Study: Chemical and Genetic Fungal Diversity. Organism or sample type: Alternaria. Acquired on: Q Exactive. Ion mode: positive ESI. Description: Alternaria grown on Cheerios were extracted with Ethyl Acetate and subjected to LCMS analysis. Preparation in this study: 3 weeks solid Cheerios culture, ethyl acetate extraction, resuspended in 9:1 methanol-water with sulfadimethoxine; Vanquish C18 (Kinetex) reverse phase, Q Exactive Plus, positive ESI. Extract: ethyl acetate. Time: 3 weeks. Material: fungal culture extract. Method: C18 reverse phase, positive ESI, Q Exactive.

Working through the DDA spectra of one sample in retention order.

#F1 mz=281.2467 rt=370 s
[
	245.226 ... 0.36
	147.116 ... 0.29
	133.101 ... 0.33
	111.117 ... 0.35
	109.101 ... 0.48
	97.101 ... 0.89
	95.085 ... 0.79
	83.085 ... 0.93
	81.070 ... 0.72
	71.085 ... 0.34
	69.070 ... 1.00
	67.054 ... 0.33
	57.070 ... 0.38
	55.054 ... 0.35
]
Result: Ion formula C18H33O2+; adduct and structure open. Class: Fatty Acyls. (p = 1.00).
Peaks:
  55.054 = C4H7+
  57.070 = C4H9+
  67.054 = C5H7+
  69.070 = C5H9+
  71.085 = C5H11+
  81.070 = C6H9+
  83.085 = C6H11+
  95.085 = C7H11+
  97.101 = C7H13+
  109.101 = C8H13+
  111.117 = C8H15+
  133.101 = C10H13+
  147.116 = C11H15+
  245.226 = C18H29+

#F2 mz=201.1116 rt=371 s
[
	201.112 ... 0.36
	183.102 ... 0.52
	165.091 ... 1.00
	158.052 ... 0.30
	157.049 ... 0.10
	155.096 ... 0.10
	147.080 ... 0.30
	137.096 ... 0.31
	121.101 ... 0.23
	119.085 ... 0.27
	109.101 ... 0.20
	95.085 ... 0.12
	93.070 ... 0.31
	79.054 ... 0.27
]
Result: Ion formula C10H17O4+; adduct and structure open. (p = 1.00).
Peaks:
  79.054 = C6H7+
  93.070 = C7H9+
  95.085 = C7H11+
  109.101 = C8H13+
  119.085 = C9H11+
  137.096 = C9H13O+
  147.080 = C10H11O+
  157.049 = C7H9O4+
  165.091 = C10H13O2+
  183.102 = C10H15O3+
  201.112 = C10H17O4+ precursor

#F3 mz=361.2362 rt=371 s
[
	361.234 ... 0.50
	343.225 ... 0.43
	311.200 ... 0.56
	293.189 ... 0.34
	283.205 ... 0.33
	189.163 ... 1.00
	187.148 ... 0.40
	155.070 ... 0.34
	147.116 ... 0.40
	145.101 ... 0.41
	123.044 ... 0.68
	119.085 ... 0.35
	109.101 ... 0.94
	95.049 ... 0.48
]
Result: No confident match or formula.

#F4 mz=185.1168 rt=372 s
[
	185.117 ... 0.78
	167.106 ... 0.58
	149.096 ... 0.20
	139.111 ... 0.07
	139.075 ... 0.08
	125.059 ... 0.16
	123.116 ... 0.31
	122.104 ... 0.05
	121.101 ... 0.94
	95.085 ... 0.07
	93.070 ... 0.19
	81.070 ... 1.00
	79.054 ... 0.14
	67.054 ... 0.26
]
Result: Likely formula C10H16O3 ([M+H]+, ion C10H17O3+). (p = 0.94).
Peaks:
  67.054 = C5H7+
  79.054 = C6H7+
  81.070 = C6H9+
  93.070 = C7H9+
  95.085 = C7H11+
  123.116 = C9H15+
  125.059 = C7H9O2+
  139.075 = C8H11O2+
  139.111 = C9H15O+
  149.096 = C10H13O+
  167.106 = C10H15O2+
  185.117 = C10H17O3+ precursor

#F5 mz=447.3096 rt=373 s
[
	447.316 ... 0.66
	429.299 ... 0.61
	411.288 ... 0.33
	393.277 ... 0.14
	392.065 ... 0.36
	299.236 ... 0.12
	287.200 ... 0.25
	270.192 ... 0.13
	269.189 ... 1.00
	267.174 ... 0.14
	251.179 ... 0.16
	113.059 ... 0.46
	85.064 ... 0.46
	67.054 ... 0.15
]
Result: No confident match or formula.

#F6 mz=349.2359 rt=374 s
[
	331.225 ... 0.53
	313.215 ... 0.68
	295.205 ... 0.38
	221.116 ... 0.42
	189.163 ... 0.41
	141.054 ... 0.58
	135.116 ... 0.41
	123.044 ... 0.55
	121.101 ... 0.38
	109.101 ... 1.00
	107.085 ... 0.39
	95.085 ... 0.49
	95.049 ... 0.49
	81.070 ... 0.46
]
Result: Ion formula C21H33O4+; adduct and structure open. Class: Prenol lipids. (p = 1.00).
Peaks:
  81.070 = C6H9+
  95.049 = C6H7O+
  95.085 = C7H11+
  107.085 = C8H11+
  109.101 = C8H13+
  123.044 = C7H7O2+
  135.116 = C10H15+
  141.054 = C7H9O3+
  189.163 = C14H21+
  221.116 = C13H17O3+
  295.205 = C21H27O+
  313.215 = C21H29O2+
  331.225 = C21H31O3+

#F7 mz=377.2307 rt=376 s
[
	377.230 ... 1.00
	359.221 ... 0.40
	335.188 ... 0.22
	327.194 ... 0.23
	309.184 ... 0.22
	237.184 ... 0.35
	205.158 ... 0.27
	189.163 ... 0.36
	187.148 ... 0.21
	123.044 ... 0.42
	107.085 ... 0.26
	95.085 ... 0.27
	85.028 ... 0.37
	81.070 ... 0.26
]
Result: Best ion formula, uncertain: C22H33O5+. (p = 0.55).
Peaks:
  81.070 = C6H9+
  85.028 = C4H5O2+
  95.085 = C7H11+
  107.085 = C8H11+
  123.044 = C7H7O2+
  187.148 = C14H19+
  189.163 = C14H21+
  205.158 = C14H21O+
  237.184 = C15H25O2+
  309.184 = C21H25O2+
  327.194 = C21H27O3+
  359.221 = C22H31O4+
  377.230 = C22H33O5+ precursor

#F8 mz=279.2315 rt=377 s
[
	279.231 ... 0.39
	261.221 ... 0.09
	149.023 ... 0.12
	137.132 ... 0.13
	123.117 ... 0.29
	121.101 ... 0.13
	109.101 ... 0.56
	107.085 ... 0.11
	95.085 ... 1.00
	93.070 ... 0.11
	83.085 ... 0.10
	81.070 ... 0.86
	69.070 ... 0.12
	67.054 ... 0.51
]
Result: Ion formula C18H31O2+; adduct and structure open. Class: Fatty Acyls. (p = 1.00).
Peaks:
  67.054 = C5H7+
  69.070 = C5H9+
  81.070 = C6H9+
  83.085 = C6H11+
  93.070 = C7H9+
  95.085 = C7H11+
  107.085 = C8H11+
  109.101 = C8H13+
  123.117 = C9H15+
  137.132 = C10H17+
  261.221 = C18H29O+
  279.231 = C18H31O2+ precursor

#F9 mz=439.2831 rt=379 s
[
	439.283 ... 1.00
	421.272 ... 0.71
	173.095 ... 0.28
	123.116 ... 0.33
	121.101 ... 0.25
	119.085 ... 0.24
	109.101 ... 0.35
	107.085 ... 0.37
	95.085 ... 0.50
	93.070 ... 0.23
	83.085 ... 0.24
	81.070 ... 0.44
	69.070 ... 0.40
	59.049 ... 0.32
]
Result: Ion formula C28H39O4+; adduct and structure open. (p = 0.99).
Peaks:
  59.049 = C3H7O+
  69.070 = C5H9+
  81.070 = C6H9+
  83.085 = C6H11+
  93.070 = C7H9+
  95.085 = C7H11+
  107.085 = C8H11+
  109.101 = C8H13+
  119.085 = C9H11+
  123.116 = C9H15+
  173.095 = C12H13O+
  421.272 = C28H37O3+
  439.283 = C28H39O4+ precursor

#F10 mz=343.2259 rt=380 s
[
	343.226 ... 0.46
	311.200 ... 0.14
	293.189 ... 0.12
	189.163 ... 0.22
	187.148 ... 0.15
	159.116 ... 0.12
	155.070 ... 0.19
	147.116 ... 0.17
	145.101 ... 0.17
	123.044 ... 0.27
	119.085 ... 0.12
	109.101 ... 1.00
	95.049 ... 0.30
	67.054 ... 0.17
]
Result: Ion formula C22H31O3+; adduct and structure open. (p = 1.00).
Peaks:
  67.054 = C5H7+
  95.049 = C6H7O+
  109.101 = C8H13+
  119.085 = C9H11+
  123.044 = C7H7O2+
  145.101 = C11H13+
  147.116 = C11H15+
  155.070 = C8H11O3+
  159.116 = C12H15+
  187.148 = C14H19+
  189.163 = C14H21+
  293.189 = C21H25O+
  311.200 = C21H27O2+
  343.226 = C22H31O3+ precursor

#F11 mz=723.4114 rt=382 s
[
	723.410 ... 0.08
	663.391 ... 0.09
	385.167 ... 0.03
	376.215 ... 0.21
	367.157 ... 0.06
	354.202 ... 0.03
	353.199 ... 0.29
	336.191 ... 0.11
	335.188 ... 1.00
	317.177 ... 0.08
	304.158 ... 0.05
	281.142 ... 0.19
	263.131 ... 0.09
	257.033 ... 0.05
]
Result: No confident match or formula.

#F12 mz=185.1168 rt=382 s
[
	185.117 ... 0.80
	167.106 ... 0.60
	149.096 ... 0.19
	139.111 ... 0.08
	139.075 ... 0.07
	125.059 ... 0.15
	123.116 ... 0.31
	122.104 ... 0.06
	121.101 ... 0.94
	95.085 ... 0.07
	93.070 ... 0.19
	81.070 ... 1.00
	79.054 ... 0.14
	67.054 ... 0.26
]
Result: Likely formula C10H16O3 ([M+H]+, ion C10H17O3+). (p = 0.94).
Peaks:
  67.054 = C5H7+
  79.054 = C6H7+
  81.070 = C6H9+
  93.070 = C7H9+
  95.085 = C7H11+
  123.116 = C9H15+
  125.059 = C7H9O2+
  139.075 = C8H11O2+
  139.111 = C9H15O+
  149.096 = C10H13O+
  167.106 = C10H15O2+
  185.117 = C10H17O3+ precursor
